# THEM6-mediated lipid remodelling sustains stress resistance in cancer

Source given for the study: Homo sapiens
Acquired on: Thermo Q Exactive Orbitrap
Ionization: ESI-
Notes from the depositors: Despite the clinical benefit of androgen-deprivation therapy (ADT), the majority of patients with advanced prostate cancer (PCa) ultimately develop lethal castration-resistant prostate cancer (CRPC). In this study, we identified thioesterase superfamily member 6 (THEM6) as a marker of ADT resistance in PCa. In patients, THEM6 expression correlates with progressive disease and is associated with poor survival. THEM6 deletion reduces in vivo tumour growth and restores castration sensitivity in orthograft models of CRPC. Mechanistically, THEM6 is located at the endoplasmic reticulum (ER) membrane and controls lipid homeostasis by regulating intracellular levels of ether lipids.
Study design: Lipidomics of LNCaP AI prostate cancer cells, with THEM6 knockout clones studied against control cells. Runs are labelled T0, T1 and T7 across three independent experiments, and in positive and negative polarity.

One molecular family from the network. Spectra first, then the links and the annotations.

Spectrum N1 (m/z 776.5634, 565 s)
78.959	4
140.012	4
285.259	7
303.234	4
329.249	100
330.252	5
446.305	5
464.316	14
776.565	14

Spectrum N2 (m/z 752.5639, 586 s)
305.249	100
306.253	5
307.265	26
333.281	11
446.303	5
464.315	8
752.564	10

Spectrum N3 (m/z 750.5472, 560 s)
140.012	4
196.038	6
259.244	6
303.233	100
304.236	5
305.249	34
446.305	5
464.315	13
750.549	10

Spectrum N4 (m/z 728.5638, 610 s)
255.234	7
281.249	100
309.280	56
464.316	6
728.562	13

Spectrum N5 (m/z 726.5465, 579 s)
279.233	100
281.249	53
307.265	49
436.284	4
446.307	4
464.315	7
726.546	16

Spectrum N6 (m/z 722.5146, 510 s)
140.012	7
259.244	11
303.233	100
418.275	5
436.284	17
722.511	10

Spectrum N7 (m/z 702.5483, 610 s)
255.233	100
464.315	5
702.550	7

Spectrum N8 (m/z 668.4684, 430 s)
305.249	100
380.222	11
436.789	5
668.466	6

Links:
N2 = N5 +C2H2 (26.017)
N2 = N3 +H2 (2.017)
N2 = N7 +C4H2 (50.016)
N2 = N8 +C6H12 (84.095)
N4 = N5 +H2 (2.017)
N1 = N3 +C2H2 (26.016)
N3 = N6 +C2H4 (28.033)

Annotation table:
N2: Fragment formulas: 333.281 C22H37O2-, 307.265 C20H35O2-, 305.249 C20H33O2-. C43H79NO7P-; most likely C43H80NO7P as [M-H]-. No structure assigned. Class: Glycerophospholipids. Estimated probability 0.98.
N5: Composition C41H77NO7P-; not identified further. Class: Glycerophospholipids. Estimated probability 0.99.
N3: Composition C43H77NO7P-; not identified further. Class: Glycerophospholipids.
N7: Peaks explained: 464.315 C23H47NO6P-, 255.233 C16H31O2-. Composition C39H77NO7P-; not identified further. Class: Glycerophospholipids. Estimated probability 0.99.
N8: Composition C37H67NO7P-; not identified further. Class: Glycerophospholipids.
N4: Composition C41H79NO7P-; not identified further. Class: Glycerophospholipids. Estimated probability 0.98.
N1: Composition C45H79NO7P-; not identified further. Class: Glycerophospholipids.
N6: Main product ions: 436.284 C21H43NO6P-, 303.233 C20H31O2-, 259.244 C19H31-, 140.012 C2H7NO4P-. Composition C41H73NO7P-; not identified further. Class: Glycerophospholipids. Estimated probability 1.00.
